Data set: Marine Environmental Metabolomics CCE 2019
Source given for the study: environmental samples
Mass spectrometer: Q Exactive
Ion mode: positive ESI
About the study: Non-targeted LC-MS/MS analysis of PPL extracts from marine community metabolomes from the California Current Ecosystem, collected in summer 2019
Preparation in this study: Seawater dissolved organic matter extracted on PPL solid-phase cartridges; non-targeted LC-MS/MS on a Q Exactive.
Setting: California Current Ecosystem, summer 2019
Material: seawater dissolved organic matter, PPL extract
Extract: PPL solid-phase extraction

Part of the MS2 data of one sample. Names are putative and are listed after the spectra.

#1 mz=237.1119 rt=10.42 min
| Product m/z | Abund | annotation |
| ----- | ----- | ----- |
| 85.0290 | 419 | C4H5O2+ |
| 95.0859 | 144 | C7H11+ |
| 107.0858 | 158 | C8H11+ |
| 109.1013 | 212 | C8H13+ |
| 111.0444 | 349 | C6H7O2+ |
| 111.0808 | 176 | C7H11O+ |
| 121.1016 | 157 | C9H13+ |
| 123.1172 | 140 | C9H15+ |
| 125.0600 | 166 | C7H9O2+ |
| 139.0756 | 176 | C8H11O2+ (C5H6O2 lost) |
| 149.0962 | 147 | C10H13O+ (C3H4O3 lost) |
| 153.0547 | 427 | C8H9O3+ (C5H8O lost) |
| 163.0390 | 150 | C9H7O3+ (C4H10O lost) |
| 163.1117 | 136 | C11H15O+ (C2H2O3 lost) |
| 177.0911 | 138 | C11H13O2+ (C2H4O2 lost) |
| 181.0495 | 646 | C9H9O4+ (C4H8 lost) |
| 191.1068 | 354 | C12H15O2+ (CH2O2 lost) |
| 195.1017 | 188 | C11H15O3+ (C2H2O lost) |
| 209.1170 | 999 | C12H17O3+ (CO lost) |
| 219.1001 | 195 |  |
| 219.1376 | 144 |  |
| 237.1111 | 452 | precursor |
#2 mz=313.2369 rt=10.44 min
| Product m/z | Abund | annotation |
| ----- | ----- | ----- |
| 81.0704 | 70 | C6H9+ |
| 83.0498 | 92 | C5H7O+ |
| 91.0547 | 71 | C7H7+ |
| 95.0861 | 66 | C7H11+ |
| 101.0602 | 246 | C5H9O2+ |
| 107.0859 | 51 | C8H11+ |
| 109.0655 | 42 | C7H9O+ |
| 109.1015 | 63 | C8H13+ |
| 111.0444 | 425 | C6H7O2+ |
| 119.0858 | 50 | C9H11+ |
| 121.1016 | 54 | C9H13+ |
| 129.0548 | 375 | C6H9O3+ |
| 133.1016 | 50 | C10H13+ |
| 147.0653 | 231 | C6H11O4+ |
| 147.1171 | 43 | C11H15+ |
| 183.1017 | 53 | C10H15O3+ |
| 221.1329 | 45 |  |
| 253.1592 | 76 |  |
| 272.2575 | 79 |  |
| 281.1538 | 139 |  |
| 295.1701 | 67 |  |
| 313.2384 | 999 | precursor |
#3 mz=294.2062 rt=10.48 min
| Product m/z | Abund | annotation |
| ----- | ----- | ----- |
| 161.0962 | 376 | C11H13O+ |
| 165.0547 | 195 | C9H9O3+ |
| 175.1117 | 86 | C12H15O+ |
| 179.1066 | 105 | C11H15O2+ |
| 203.1068 | 417 |  |
| 221.1173 | 999 | C13H17O3+ (C4H11N lost) |
#4 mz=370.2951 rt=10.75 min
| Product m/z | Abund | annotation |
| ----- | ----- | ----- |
| 85.1018 | 162 | C6H13+ |
| 89.0603 | 296 |  |
| 93.0704 | 108 | C7H9+ |
| 95.0496 | 47 | C6H7O+ |
| 121.0651 | 754 | C8H9O+ |
| 133.0861 | 216 |  |
| 139.0754 | 91 | C8H11O2+ |
| 147.0805 | 46 | C10H11O+ |
| 165.0911 | 614 | C10H13O2+ |
| 209.1174 | 47 |  |
| 227.1278 | 999 | C12H19O4+ |
#5 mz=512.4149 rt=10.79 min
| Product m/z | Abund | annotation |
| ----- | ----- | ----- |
| 81.0705 | 41 | C6H9+ |
| 85.1018 | 130 | C6H13+ |
| 87.0446 | 50 | C4H7O2+ |
| 89.0603 | 999 | C4H9O2+ |
| 117.0913 | 42 | C6H13O2+ |
| 119.0859 | 43 | C9H11+ |
| 121.1016 | 41 | C9H13+ |
| 133.0861 | 764 | C6H13O3+ |
| 177.1123 | 185 | C8H17O4+ |
| 239.1490 | 72 | C10H23O6+ |
| 327.2014 | 344 | C14H31O8+ |

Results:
1 (237.1119): Composition C13H17O4+; not identified further.
2 (313.2369): Composition C18H33O4+; not identified further.
3 (294.2062): Composition C17H28NO3+; not identified further. Likely class: Benzene and substituted derivatives.
4 (370.2951): Likely formula C21H36O4 ([M+NH4]+, ion C21H40NO4+). Likely class: Phenol ethers.
Candidates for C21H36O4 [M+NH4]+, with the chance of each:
- CCCCCCC(C)(C)c1ccc(OCCOCCOCCO)cc1 (0.29)
- something else (0.71)
5 (512.4149): Likely formula C26H54O8 ([M+NH4]+, ion C26H58NO8+). Likely class: Organooxygen compounds.
Candidates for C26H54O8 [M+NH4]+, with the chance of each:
- Dodecylheptaglycol, CCCCCCCCCCCCOCCOCCOCCOCCOCCOCCOCCO (0.30)
- CCCCCCCCCCC(C)OCCOCCOCCOCCOCCOCCOCCO (in silico) (0.05)
- something else (0.65)
